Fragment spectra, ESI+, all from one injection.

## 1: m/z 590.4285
strong (>30%): 133.086 165.092 [C10H13O2+] 247.206 [C17H27O+] 291.233 [C19H31O2+] 461.333
medium (5-30%): 121.065 [C8H9O+] 130.160 164.066 177.112 193.123 [C12H17O2+] 197.055 209.116 324.006 335.262 361.854 460.330 [C24H46NO7+] 461.110 508.287
What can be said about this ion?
Composition C31H60NO9+; not identified further. Elutes at 13.7 min.

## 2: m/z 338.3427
strong (>30%): 338.343 [C22H44NO+ (precursor)]
medium (5-30%): 97.101 [C7H13+] 111.117 [C8H15+] 114.092 [C6H12NO+] 128.107 [C7H14NO+] 135.117 [C10H15+] 303.306 [C22H39+ (loss of H2O + NH3)] 321.316 [C22H41O+ (loss of NH3)]
weak (<5%): 95.086 [C7H11+] 100.076 [C5H10NO+] 109.102 [C8H13+] 121.102 [C9H13+] 125.097 [C8H13O+] 142.123 [C8H16NO+] 149.133 [C11H17+] 156.139 [C9H18NO+] 163.149 [C12H19+] 170.155 [C10H20NO+]
Identity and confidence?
FA 22:1 amide, C22H43NO, [M+H]+ (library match). Double-bond position and branching are not determined. Class: fatty acid amide. Elutes at 14.4 min.

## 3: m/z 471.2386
strong (>30%): 107.049 [C7H7O+] 163.112 [C11H15O+] 471.239 [C27H35O7+ (precursor)]
medium (5-30%): 149.060 [C9H9O2+] 159.081 [C11H11O+] 309.134 [C16H21O6+]
weak (<5%): 205.123 [C13H17O2+] 219.102 365.196 415.176
Which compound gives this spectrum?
Composition C27H35O7+; not identified further. Elutes at 13.2 min.

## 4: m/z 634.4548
strong (>30%): 133.087 [C6H13O3+] 247.206 [C17H27O+] 291.233 [C19H31O2+]
medium (5-30%): 92.930 121.066 [C8H9O+] 125.001 147.081 [C10H11O+] 149.097 [C10H13O+] 165.092 [C10H13O2+] 177.113 [C8H17O4+] 184.074 [C9H12O4+•] 209.118 [C12H17O3+] 316.899 324.004 372.038 481.101 500.245 591.208
What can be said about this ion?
Nonoxynol-9, CCCCCCCCCc1ccc(OCCOCCOCCOCCOCCOCCOCCOCCOCCO)cc1 or a close isomer (C33H60O10, [M+NH4]+). Likely class: Phenol ethers. Elutes at 13.9 min.
Structure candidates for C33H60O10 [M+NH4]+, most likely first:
  Nonoxynol-9, CCCCCCCCCc1ccc(OCCOCCOCCOCCOCCOCCOCCOCCOCCO)cc1, p=0.32
  CCC(C)CC(C)(CC)c1ccc(OCCOCCOCCOCCOCCOCCOCCOCCOCCO)cc1, p=0.06
  CCC(C)CCC(CC)c1ccc(OCCOCCOCCOCCOCCOCCOCCOCCOCCO)cc1, p=0.05
  CCCCCCC(C)(C)c1ccc(OCCOCCOCCOCCOCCOCCOCCOCCOCCO)cc1, p=0.04
  something else, p=0.53

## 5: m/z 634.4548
strong (>30%): 133.086 [C6H13O3+] 177.113 [C8H17O4+] 247.207 [C17H27O+] 291.232 [C19H31O2+]
medium (5-30%): 121.065 [C8H9O+] 131.070 [C6H11O3+] 143.894 147.080 [C10H11O+] 149.096 [C10H13O+] 165.092 [C10H13O2+] 184.073 [C9H12O4+•] 190.120 193.978 209.118 [C12H17O3+] 334.752 335.255 562.811 577.863
Annotation?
Nonoxynol-9, CCCCCCCCCc1ccc(OCCOCCOCCOCCOCCOCCOCCOCCOCCO)cc1 or a close isomer (C33H60O10, [M+NH4]+). Likely class: Phenol ethers. Elutes at 13.7 min.
Structure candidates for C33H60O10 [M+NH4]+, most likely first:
  Nonoxynol-9, CCCCCCCCCc1ccc(OCCOCCOCCOCCOCCOCCOCCOCCOCCO)cc1, p=0.32
  CCC(C)CC(C)(CC)c1ccc(OCCOCCOCCOCCOCCOCCOCCOCCOCCO)cc1, p=0.06
  CCC(C)CCC(CC)c1ccc(OCCOCCOCCOCCOCCOCCOCCOCCOCCO)cc1, p=0.05
  CCCCCCC(C)(C)c1ccc(OCCOCCOCCOCCOCCOCCOCCOCCOCCO)cc1, p=0.04
  something else, p=0.53

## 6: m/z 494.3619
strong (>30%): 322.348 [C22H44N+] 340.358 [C22H46NO+]
medium (5-30%): 155.011 [C3H8O5P+] 420.325 [C22H47NO4P+ (loss of C3H6O2)] 476.351 [C25H51NO5P+ (loss of H2O)] 494.362 [C25H53NO6P+ (precursor)]
weak (<5%): 142.027
What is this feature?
Lipid LPE O-20:1 (C25H52NO6P, [M+H]+); chains and positions are not fixed. Elutes at 12.6 min.

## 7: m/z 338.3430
strong (>30%): 338.343 [C22H44NO+ (precursor)]
medium (5-30%): 95.086 97.101 [C7H13+] 109.101 [C8H13+] 111.117 [C8H15+] 114.092 [C6H12NO+] 128.107 [C7H14NO+] 135.117 [C10H15+] 149.133 [C11H17+] 303.305 [C22H39+ (loss of H2O + NH3)] 321.316 [C22H41O+ (loss of NH3)]
weak (<5%): 100.076 121.102 [C9H13+] 123.117 [C9H15+] 125.133 [C9H17+] 142.123 [C8H16NO+] 156.139 [C9H18NO+] 163.149 [C12H19+]
Annotation?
C22H43NO, seen as [M+H]+: FA 22:1 amide. Class: fatty acid amide. Elutes at 13.8 min.

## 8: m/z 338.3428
strong (>30%): 338.343 [C22H44NO+ (precursor)]
medium (5-30%): 95.086 97.101 [C7H13+] 100.076 109.101 [C8H13+] 111.117 [C8H15+] 114.092 [C6H12NO+] 128.107 [C7H14NO+] 135.117 [C10H15+] 142.123 [C8H16NO+] 149.133 [C11H17+] 303.306 [C22H39+ (loss of H2O + NH3)] 321.316 [C22H41O+ (loss of NH3)]
weak (<5%): 121.101 [C9H13+] 123.117 [C9H15+] 156.139 [C9H18NO+] 163.149 [C12H19+] 184.170 [C11H22NO+]
Which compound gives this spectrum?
C22H43NO, seen as [M+H]+: FA 22:1 amide. Class: fatty acid amide. Elutes at 14.0 min.

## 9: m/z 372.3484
strong (>30%): 372.349 [C22H46NO3+ (precursor)]
medium (5-30%): 312.327 [C20H42NO+ (loss of C2H4O2)]
weak (<5%): 106.087 [C4H12NO2+] 122.081 283.264 286.009 286.312 [C18H40NO+ (loss of C4H6O2)] 311.296 [C20H39O2+ (loss of C2H7NO)] 324.328 [C21H42NO+ (loss of CH4O2)] 354.337 [C22H44NO2+ (loss of H2O)]
Which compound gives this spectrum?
Composition C22H46NO3+; not identified further. Elutes at 12.6 min.
Structure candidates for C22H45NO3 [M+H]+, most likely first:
  N,N-bis(2-hydroxyethyl)octadec-9-en-1-amine oxide, CCCCCCCCC=CCCCCCCCC[N+]([O-])(CCO)CCO, p=0.24
  something else, p=0.76

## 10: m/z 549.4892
strong (>30%): 95.086 [C7H11+] 549.490 [C35H65O4+ (precursor)]
medium (5-30%): 97.101 [C7H13+] 109.102 [C8H13+] 111.117 [C8H15+] 121.102 [C9H13+] 123.117 [C9H15+] 135.117 [C10H15+] 137.133 [C10H17+] 149.133 [C11H17+] 151.148 [C11H19+] 211.207 [C14H27O+] 219.211 [C16H27+] 237.222 [C16H29O+] 239.238 [C16H31O+] 265.253 [C18H33O+]
weak (<5%): 93.070 [C7H9+] 107.086 [C8H11+]
What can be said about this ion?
Ion C35H65O4+, likely [M+H-H2O]+ of C35H66O5; structure open. Likely class: Glycerolipids. Elutes at 14.8 min.

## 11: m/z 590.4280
strong (>30%): 133.086 165.092 [C10H13O2+] 177.113 247.207 [C17H27O+] 291.232 [C19H31O2+] 460.330 [C24H46NO7+] 461.333
medium (5-30%): 100.005 121.065 [C8H9O+] 130.160 147.081 [C10H11O+] 179.204 209.118 [C12H17O3+] 285.068 299.901 359.970 400.654 466.241
Identity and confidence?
Composition C31H60NO9+; not identified further. Elutes at 13.6 min.

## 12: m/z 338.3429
strong (>30%): 338.343 [C22H44NO+ (precursor)]
medium (5-30%): 95.086 97.101 [C7H13+] 109.102 [C8H13+] 111.117 [C8H15+] 114.092 [C6H12NO+] 128.107 [C7H14NO+] 135.117 [C10H15+] 142.123 [C8H16NO+] 149.133 [C11H17+] 303.306 [C22H39+ (loss of H2O + NH3)] 321.316 [C22H41O+ (loss of NH3)]
weak (<5%): 100.076 111.081 121.101 [C9H13+] 123.117 [C9H15+] 156.139 [C9H18NO+] 163.149 [C12H19+]
Which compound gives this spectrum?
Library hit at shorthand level: FA 22:1 amide | C22H43NO | [M+H]+. Belongs to fatty acid amide. Elutes at 13.7 min.

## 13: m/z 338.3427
strong (>30%): 338.343 [C22H44NO+ (precursor)]
medium (5-30%): 95.086 [C7H11+] 97.101 [C7H13+] 303.305 [C22H39+ (loss of H2O + NH3)] 321.316 [C22H41O+ (loss of NH3)]
weak (<5%): 100.076 [C5H10NO+] 109.101 [C8H13+] 111.117 [C8H15+] 114.092 [C6H12NO+] 121.101 [C9H13+] 123.117 [C9H15+] 125.096 [C8H13O+] 128.107 [C7H14NO+] 135.117 [C10H15+] 142.123 [C8H16NO+] 149.133 [C11H17+] 156.139 [C9H18NO+] 177.164 [C13H21+]
Identity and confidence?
Lipid FA 22:1 amide (C22H43NO, [M+H]+), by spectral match. Double-bond position and branching are not determined. Class: fatty acid amide. Elutes at 14.5 min.

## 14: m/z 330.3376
strong (>30%): 268.302 [C18H38N+ (loss of C2H6O2)] 269.271
weak (<5%): 184.111 248.067 249.018 250.953
What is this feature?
Composition C20H44NO2+; not identified further. Elutes at 12.8 min.

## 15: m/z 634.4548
strong (>30%): 133.086 [C6H13O3+] 247.207 [C17H27O+] 291.233 [C19H31O2+]
medium (5-30%): 104.066 108.902 121.065 [C8H9O+] 137.921 147.081 [C10H11O+] 149.097 [C10H13O+] 165.092 [C10H13O2+] 177.112 [C8H17O4+] 209.119 306.098 311.662 324.012 352.697 408.955 488.926
What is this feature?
Nonoxynol-9, CCCCCCCCCc1ccc(OCCOCCOCCOCCOCCOCCOCCOCCOCCO)cc1 or a close isomer (C33H60O10, [M+NH4]+). Likely class: Phenol ethers. Elutes at 12.8 min.
Structure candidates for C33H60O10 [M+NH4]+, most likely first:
  Nonoxynol-9, CCCCCCCCCc1ccc(OCCOCCOCCOCCOCCOCCOCCOCCOCCO)cc1, p=0.32
  CCC(C)CC(C)(CC)c1ccc(OCCOCCOCCOCCOCCOCCOCCOCCOCCO)cc1, p=0.06
  CCC(C)CCC(CC)c1ccc(OCCOCCOCCOCCOCCOCCOCCOCCOCCO)cc1, p=0.05
  CCCCCCC(C)(C)c1ccc(OCCOCCOCCOCCOCCOCCOCCOCCOCCO)cc1, p=0.04
  something else, p=0.53

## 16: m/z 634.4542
strong (>30%): 133.086 [C6H13O3+] 247.207 [C17H27O+] 291.233 [C19H31O2+]
medium (5-30%): 121.065 [C8H9O+] 131.154 147.081 [C10H11O+] 150.067 [C9H10O2+•] 165.092 [C10H13O2+] 177.113 [C8H17O4+] 184.074 [C9H12O4+•] 200.132 209.117 240.136 259.987 272.818 273.823 355.852 367.423
Best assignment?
Nonoxynol-9, CCCCCCCCCc1ccc(OCCOCCOCCOCCOCCOCCOCCOCCOCCO)cc1 or a close isomer (C33H60O10, [M+NH4]+). Likely class: Phenol ethers. Elutes at 13.4 min.
Structure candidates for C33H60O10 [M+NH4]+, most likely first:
  Nonoxynol-9, CCCCCCCCCc1ccc(OCCOCCOCCOCCOCCOCCOCCOCCOCCO)cc1, p=0.32
  CCC(C)CC(C)(CC)c1ccc(OCCOCCOCCOCCOCCOCCOCCOCCOCCO)cc1, p=0.06
  CCC(C)CCC(CC)c1ccc(OCCOCCOCCOCCOCCOCCOCCOCCOCCO)cc1, p=0.05
  CCCCCCC(C)(C)c1ccc(OCCOCCOCCOCCOCCOCCOCCOCCOCCO)cc1, p=0.04
  something else, p=0.53

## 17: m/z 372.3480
strong (>30%): 372.348 [C22H46NO3+ (precursor)]
medium (5-30%): 312.327 [C20H42NO+ (loss of C2H4O2)]
weak (<5%): 106.087 286.312 [C18H40NO+ (loss of C4H6O2)] 324.326 [C21H42NO+ (loss of CH4O2)] 330.341 354.336
Identity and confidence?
Composition C22H46NO3+; not identified further. Likely class: Fatty Acyls. Elutes at 12.3 min.

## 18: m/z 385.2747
strong (>30%): 91.054 [C7H7+] 93.070 [C7H9+] 95.086 [C7H11+] 105.070 [C8H9+] 107.086 [C8H11+] 119.086 [C9H11+] 131.086 [C10H11+] 133.102 [C10H13+] 145.101 [C11H13+] 385.274 [C25H37O3+ (precursor)]
medium (5-30%): 117.070 [C9H9+] 121.101 [C9H13+] 129.069 [C10H9+] 143.085 [C11H11+] 147.117 [C11H15+] 159.116 [C12H15+] 183.116 [C14H15+] 187.148 [C14H19+]
Annotation?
Composition C25H37O3+; not identified further. Elutes at 13.8 min.

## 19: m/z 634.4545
strong (>30%): 133.086 [C6H13O3+] 247.206 [C17H27O+] 291.233 [C19H31O2+]
medium (5-30%): 121.065 [C8H9O+] 147.081 [C10H11O+] 165.091 [C10H13O2+] 177.112 [C8H17O4+] 209.118 [C12H17O3+] 216.132 224.983 273.221 [C19H29O+] 287.312 289.715 383.961 451.320 477.568 482.138 500.583
Which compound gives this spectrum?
Nonoxynol-9, CCCCCCCCCc1ccc(OCCOCCOCCOCCOCCOCCOCCOCCOCCO)cc1 or a close isomer (C33H60O10, [M+NH4]+). Likely class: Phenol ethers. Elutes at 14.3 min.
Structure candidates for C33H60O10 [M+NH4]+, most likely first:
  Nonoxynol-9, CCCCCCCCCc1ccc(OCCOCCOCCOCCOCCOCCOCCOCCOCCO)cc1, p=0.32
  CCC(C)CC(C)(CC)c1ccc(OCCOCCOCCOCCOCCOCCOCCOCCOCCO)cc1, p=0.06
  CCC(C)CCC(CC)c1ccc(OCCOCCOCCOCCOCCOCCOCCOCCOCCO)cc1, p=0.05
  CCCCCCC(C)(C)c1ccc(OCCOCCOCCOCCOCCOCCOCCOCCOCCO)cc1, p=0.04
  something else, p=0.53

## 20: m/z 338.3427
strong (>30%): 338.343 [C22H44NO+ (precursor)]
medium (5-30%): 95.086 97.102 [C7H13+] 109.102 [C8H13+] 111.117 [C8H15+] 114.092 [C6H12NO+] 128.107 [C7H14NO+] 135.117 [C10H15+] 149.133 [C11H17+] 303.306 [C22H39+ (loss of H2O + NH3)] 321.316 [C22H41O+ (loss of NH3)]
weak (<5%): 100.076 111.081 121.102 [C9H13+] 123.117 [C9H15+] 142.123 [C8H16NO+] 156.139 [C9H18NO+] 163.149 [C12H19+]
What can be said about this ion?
Lipid FA 22:1 amide (C22H43NO, [M+H]+), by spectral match. Double-bond position and branching are not determined. Belongs to fatty acid amide. Elutes at 13.5 min.

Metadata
Organism or sample type: Homo sapiens
MS platform: LTQ Orbitrap Velos
Sample: material: cells; strain: HEK293T; treatment: viral protein orf6 plasmid; time: 48 h
Title: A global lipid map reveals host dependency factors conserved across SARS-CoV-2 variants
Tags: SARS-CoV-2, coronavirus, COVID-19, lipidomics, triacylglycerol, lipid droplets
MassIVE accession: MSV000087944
